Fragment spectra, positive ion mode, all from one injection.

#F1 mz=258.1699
[258.1698] 999 [precursor]
[58.0656] 787 [C3H8N+]
[127.0502] 350
[123.1168] 276 [C9H15+]
[234.9603] 90
[128.0540] 90
[81.0701] 81 [C6H9+]
[140.1434] 78 [C9H18N+]
[80.9480] 66
[84.9597] 64
[216.9510] 56
[70.0655] 43 [C4H8N+]
ID: C13H24NO4+; most likely C13H23NO4 as [M+H]+. No structure assigned. RT 0.6 min.
Candidates for C13H23NO4 [M+H]+, with the chance of each: 4-oxo-4-(2,2,6,6-tetramethylpiperidin-4-yl)oxybutanoic acid, CC1(C)CC(OC(=O)CCC(=O)O)CC(C)(C)N1: 0.13; COC(=O)CC(=O)OC1CC(C)(C)NC(C)(C)C1: 0.04; something else: 0.83

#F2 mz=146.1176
[86.0965] 999 [C5H12N+ (C2H4O2 lost)]
[122.0193] 161
[128.0193] 103
[124.0150] 77
[146.1176] 42 [precursor]
[99.0441] 41
ID: Ion formula C7H16NO2+; adduct and structure open. RT 0.9 min.

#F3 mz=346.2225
[102.0914] 999 [C5H12NO+]
[346.2228] 693 [precursor]
[123.1166] 171 [C9H15+]
[80.9480] 50
[145.0497] 47 [C6H9O4+]
ID: C17H32NO6+; most likely C17H31NO6 as [M+H]+. No structure assigned. RT 0.9 min.
Candidates for C17H31NO6 [M+H]+, with the chance of each: CC1(C)CC(OC(=O)CCC(=O)OCCO)CC(C)(C)N1CCO (in silico): 0.16; CC1(C)CC(OCCOC(=O)CCC(=O)O)CC(C)(C)N1CCO (in silico): 0.05; something else: 0.79

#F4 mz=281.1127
[120.0808] 999 [C8H10N+]
[166.0865] 800 [C9H12NO2+]
[200.0705] 338 [C12H10NO2+ (CH7NO3 lost)]
[175.0866] 312 [C10H11N2O+]
[235.1073] 245 [C12H15N2O3+ (CH2O2 lost)]
[88.0394] 229 [C3H6NO2+]
[82.9449] 226
[221.0916] 203 [C11H13N2O3+ (C2H4O2 lost)]
[246.0761] 105 [C13H12NO4+ (H2O + NH3 lost)]
[84.9598] 98
[72.0811] 95
[263.1015] 72 [C13H15N2O4+ (H2O lost)]
[121.0843] 69
[216.0542] 69
[217.0982] 62 [C12H13N2O2+ (CH2O2 + H2O lost)]
[128.8451] 56
[80.9479] 55
[164.9205] 54
[144.1016] 52
[71.0190] 51
[186.0393] 50
[100.0229] 50
ID: Level 3: C13H16N2O5 | [M+H]+ | Asp-Phe or isomer | NC(CC(=O)O)C(=O)NC(Cc1ccccc1)C(=O)O. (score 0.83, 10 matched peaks). RT 0.9 min.

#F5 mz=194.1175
[194.1177] 999 [precursor]
[135.0441] 510 [C8H7O2+ (C3H9N lost)]
[58.0656] 179 [C3H8N+]
[176.1071] 30 [C11H14NO+ (H2O lost)]
[89.0598] 23
[107.0491] 21 [C7H7O+ (C4H9NO lost)]
[136.0475] 20
ID: C11H16NO2+; most likely C11H16NO2 as [M]+. No structure assigned. RT 1.0 min.
Candidates for C11H16NO2 [M]+, with the chance of each: (4-carboxyphenyl)methyl-trimethylazanium, C[N+](C)(C)Cc1ccc(C(=O)O)cc1: 0.57; (3-carboxyphenyl)methyl-trimethylazanium, C[N+](C)(C)Cc1cccc(C(=O)O)c1: 0.06; something else: 0.37

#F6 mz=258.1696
[258.1699] 999 [precursor]
[58.0656] 773 [C3H8N+]
[123.1169] 280 [C9H15+]
[81.0700] 81 [C6H9+]
[84.0811] 50 [C5H10N+]
[216.9507] 46
[140.1432] 43 [C9H18N+]
[84.9597] 42
[80.9480] 41
ID: C13H24NO4+; most likely C13H23NO4 as [M+H]+. No structure assigned. RT 1.0 min.
Candidates for C13H23NO4 [M+H]+, with the chance of each: 4-oxo-4-(2,2,6,6-tetramethylpiperidin-4-yl)oxybutanoic acid, CC1(C)CC(OC(=O)CCC(=O)O)CC(C)(C)N1: 0.39; COC(=O)CC(=O)OC1CC(C)(C)NC(C)(C)C1: 0.07; something else: 0.54

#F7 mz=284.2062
[239.1491] 999 [C10H23O6+ (C2H7N lost)]
[89.0599] 737 [C4H9O2+]
[133.0861] 642 [C6H13O3+]
[80.9481] 107
[177.1117] 102
[151.0966] 59 [C6H15O4+]
ID: C12H30NO6+; most likely C12H26O6 as [M+NH4]+. No structure assigned. Class: Organooxygen compounds. RT 1.0 min.
Candidates for C12H26O6 [M+NH4]+, with the chance of each: 3,6,9,12,15-Pentaoxaheptadecan-1-ol, CCOCCOCCOCCOCCOCCO: 0.54; something else: 0.46

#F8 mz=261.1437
[86.0965] 999 [C5H12N+]
[132.1020] 430 [C6H14NO2+]
[84.9598] 355
[70.0656] 279 [C4H8N+]
[214.9040] 249
[84.0446] 204 [C4H6NO+]
[237.9092] 194
[136.0756] 170 [C8H10NO+]
[244.1192] 102 [C11H18NO5+ (NH3 lost)]
[198.1126] 79 [C10H16NO3+ (CH5NO2 lost)]
[232.9146] 72
[76.0395] 67 [C2H6NO2+]
[130.0499] 66 [C5H8NO3+]
[256.8844] 58
[74.9310] 48
[80.0856] 42
ID: C11H21N2O5+; most likely C11H20N2O5 as [M+H]+. No structure assigned. Class: Carboxylic acids and derivatives. RT 1.1 min.
Candidates for C11H20N2O5 [M+H]+, with the chance of each: gamma-Glutamylleucine, CC(C)CC(NC(=O)CCC(N)C(=O)O)C(=O)O: 0.21; gamma-Glu-Ile, CCC(C)C(NC(=O)CCC(N)C(=O)O)C(=O)O: 0.05; something else: 0.74

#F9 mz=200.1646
[102.0915] 999
[128.9509] 415
[146.9615] 308
[135.9455] 183
[158.9616] 172
[83.0493] 158 [C5H7O+]
[80.9480] 95
[74.0968] 91
[153.9561] 90
[88.9686] 78
[125.9610] 73
[55.9349] 73
[114.9718] 65
[176.9819] 56
[155.9757] 48
[107.9508] 46
ID: Ion formula C11H22NO2+; adduct and structure open. RT 1.3 min.

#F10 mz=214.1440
[154.1228] 999 [C9H16NO+ (C2H4O2 lost)]
[149.9407] 385
[171.1488] 270
[109.0647] 192 [C7H9O+]
[84.9598] 155
[196.1337] 138 [C11H18NO2+ (H2O lost)]
[214.1442] 129 [precursor]
[131.9301] 125
[176.9388] 123
[141.0912] 117 [C8H13O2+ (C3H7NO lost)]
[109.1012] 104 [C8H13+]
[172.9429] 92
[72.0447] 89 [C3H6NO+]
[190.9530] 85
[137.0963] 50 [C9H13O+ (C2H7NO2 lost)]
[132.8897] 50
[88.0757] 47 [C4H10NO+]
[56.0501] 43 [C3H6N+]
[127.0391] 41 [C6H7O3+ (C5H13N lost)]
[90.9032] 41
ID: Ion formula C11H20NO3+; adduct and structure open. RT 1.4 min.

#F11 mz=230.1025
[212.0919] 999 [C10H14NO4+ (H2O lost)]
[69.0339] 758 [C4H5O+]
[70.0655] 683 [C4H8N+]
[138.0917] 586 [C8H12NO+ (C2H4O4 lost)]
[166.0862] 502 [C9H12NO2+ (CH2O2 + H2O lost)]
[59.0497] 223 [C3H7O+]
[116.0707] 200 [C5H10NO2+]
[230.1030] 177 [precursor]
[84.9598] 159
[86.0961] 130 [C5H12N+]
[224.9320] 73
[72.0811] 67 [C4H10N+]
[184.0977] 51 [C9H14NO3+ (CH2O2 lost)]
ID: C10H16NO5+; most likely C10H15NO5 as [M+H]+. No structure assigned. Class: Carboxylic acids and derivatives. RT 1.5 min.
Candidates for C10H15NO5 [M+H]+, with the chance of each: 1-[(3R)-3-carboxybutanoyl]pyrrolidine-2-carboxylic acid, CC(CC(=O)N1CCCC1C(=O)O)C(=O)O: 0.11; CC(CC(=O)O)C(=O)N1CCCC1C(=O)O: 0.10; something else: 0.79

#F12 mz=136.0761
[91.0544] 999 [C7H7+ (CH3NO lost)]
[136.0759] 256 [precursor]
[76.9283] 132
[93.0368] 66
[107.0857] 46
[92.0577] 46
ID: Ion formula C8H10NO+; adduct and structure open. RT 1.5 min.

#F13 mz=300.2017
[89.0598] 999 [C4H9O2+ (piece *CCOCCO)]
[133.0861] 539 [C6H13O3+ (piece *CCOCCOCCO)]
[283.1749] 370 [C12H27O7+ (NH3 lost)]
[177.1123] 152
[70.0655] 54
ID: C12H26O7, seen as [M+NH4]+; assigned to Hexaethylene glycol, OCCOCCOCCOCCOCCOCCO. Class: Organooxygen compounds. RT 1.5 min.
Candidates for C12H26O7 [M+NH4]+, with the chance of each: Hexaethylene glycol, OCCOCCOCCOCCOCCOCCO: 0.93; something else: 0.07

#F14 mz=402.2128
[202.1076] 999 [C9H16NO4+]
[402.2127] 393 [precursor]
[123.1169] 248 [C9H15+]
[145.0498] 188 [C6H9O4+]
[81.0702] 65 [C6H9+]
[162.0762] 56 [C6H12NO4+]
[203.1107] 50
[84.0810] 49 [C5H10N+]
[102.0914] 40 [C5H12NO+]
ID: C19H32NO8+; most likely C19H31NO8 as [M+H]+. No structure assigned. RT 1.5 min.
Candidates for C19H31NO8 [M+H]+, with the chance of each: CC1(C)CC(OC(=O)CCC(=O)O)CC(C)(C)N1CCOC(=O)CCC(=O)O (in silico): 0.22; something else: 0.78

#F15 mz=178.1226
[178.1224] 999 [precursor]
[119.0493] 545 [C8H7O+ (C3H9N lost)]
[58.0656] 176 [C3H8N+]
[73.0288] 152
[88.0216] 145
[91.0542] 124 [C7H7+ (C4H9NO lost)]
[128.9512] 51
[172.9526] 42
[55.9349] 42
[146.9598] 36
[95.0856] 32 [C7H11+ (C4H5NO lost)]
[56.9653] 32
[76.9282] 30
[155.9341] 26
[89.0596] 23
[150.0921] 23 [C9H12NO+ (C2H4 lost)]
[107.9509] 22
ID: Ion formula C11H16NO+; adduct and structure open. RT 1.6 min.
Candidates for C11H16NO [M]+, with the chance of each: trimethyl(phenacyl)azanium, C[N+](C)(C)CC(=O)c1ccccc1: 0.40; (2-formylphenyl)methyl-trimethylazanium, C[N+](C)(C)Cc1ccccc1C=O: 0.14; (3-formylphenyl)methyl-trimethylazanium, C[N+](C)(C)Cc1cccc(C=O)c1: 0.10; (4-formylphenyl)methyl-trimethylazanium, C[N+](C)(C)Cc1ccc(C=O)cc1: 0.03; something else: 0.33

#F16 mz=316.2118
[102.0914] 999 [C5H12NO+]
[316.2120] 412 [precursor]
[123.1169] 220 [C9H15+]
[62.0605] 58 [C2H8NO+]
[81.0701] 56 [C6H9+]
[115.0391] 41 [C5H7O3+]
ID: C16H30NO5+; most likely C16H29NO5 as [M+H]+. No structure assigned. Class: Fatty Acyls. RT 1.7 min.
Candidates for C16H29NO5 [M+H]+, with the chance of each: COC(=O)CCC(=O)OCCN1C(C)(C)CC(O)CC1(C)C: 0.11; CC1(C)CC(OC(=O)CCCC(=O)O)CC(C)(C)N1CCO (in silico): 0.03; COC(=O)CCC(=O)OC1CC(C)(C)N(CCO)C(C)(C)C1 (in silico): 0.03; something else: 0.83

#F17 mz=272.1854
[58.0657] 999 [C3H8N+]
[272.1856] 830 [precursor]
[123.1170] 258 [C9H15+]
[81.0701] 93 [C6H9+]
[140.1435] 86 [C9H18N+]
[84.0810] 70 [C5H10N+]
[115.0392] 59 [C5H7O3+]
ID: Ion formula C14H26NO4+; adduct and structure open. Class: Fatty Acyls. RT 1.7 min.

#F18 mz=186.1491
[186.1490] 999 [precursor]
[86.0602] 927 [C4H8NO+]
[123.1169] 832 [C9H15+ (CH5NO2 lost)]
[85.0649] 565 [C5H9O+]
[163.9405] 472
[55.9349] 357
[181.9510] 339
[128.9508] 334
[84.9598] 290
[123.9455] 278
[105.9346] 273
[130.0863] 254 [C6H12NO2+ (C4H8 lost)]
[81.0701] 222 [C6H9+]
[58.0657] 216 [C3H8N+]
[146.9615] 202
[90.9479] 201
[137.0600] 160
[112.0758] 141 [C6H10NO+ (C4H10O lost)]
[135.9457] 137
[109.0648] 128 [C7H9O+ (C3H11NO lost)]
[153.9559] 98
[119.9751] 93
ID: Ion formula C10H20NO2+; adduct and structure open. RT 1.7 min.

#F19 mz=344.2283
[89.0598] 999 [C4H9O2+ (piece *CCOCCO)]
[133.0861] 688 [C6H13O3+ (piece *CCOCCOCCO)]
[327.2014] 317 [C14H31O8+ (NH3 lost)]
[177.1124] 179 [C8H17O4+ (piece *CCOCCOCCOCCO)]
[168.1385] 91 [C10H18NO+]
[86.0602] 55
ID: C14H30O8, seen as [M+NH4]+; assigned to heptaethylene glycol, OCCOCCOCCOCCOCCOCCOCCO. Class: Organooxygen compounds. RT 1.7 min.
Candidates for C14H30O8 [M+NH4]+, with the chance of each: heptaethylene glycol, OCCOCCOCCOCCOCCOCCOCCO: 0.96; something else: 0.04

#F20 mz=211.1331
[99.0441] 999 [C5H7O2+]
[123.0418] 481
[95.0492] 386 [C6H7O+]
[109.0651] 244 [C7H9O+]
[135.0807] 212 [C9H11O+ (C3H8O2 lost)]
[169.1225] 198 [C10H17O2+ (C2H2O lost)]
[59.0495] 135 [C3H7O+]
[153.0912] 128 [C9H13O2+ (C3H6O lost)]
[151.1116] 123 [C10H15O+ (C2H4O2 lost)]
[93.0701] 117 [C7H9+]
[71.0495] 103 [C4H7O+]
[80.9481] 101
[168.0767] 83
[211.1335] 71 [precursor]
[133.1013] 67 [C10H13+ (C2H6O3 lost)]
ID: Ion formula C12H19O3+; adduct and structure open. RT 1.7 min.

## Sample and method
Source given for the study: environmental samples
MS platform: Q Exactive
Preparation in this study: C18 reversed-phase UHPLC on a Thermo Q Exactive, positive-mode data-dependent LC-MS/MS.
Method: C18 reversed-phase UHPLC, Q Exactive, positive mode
Dataset: EMP 500 Metabolomics
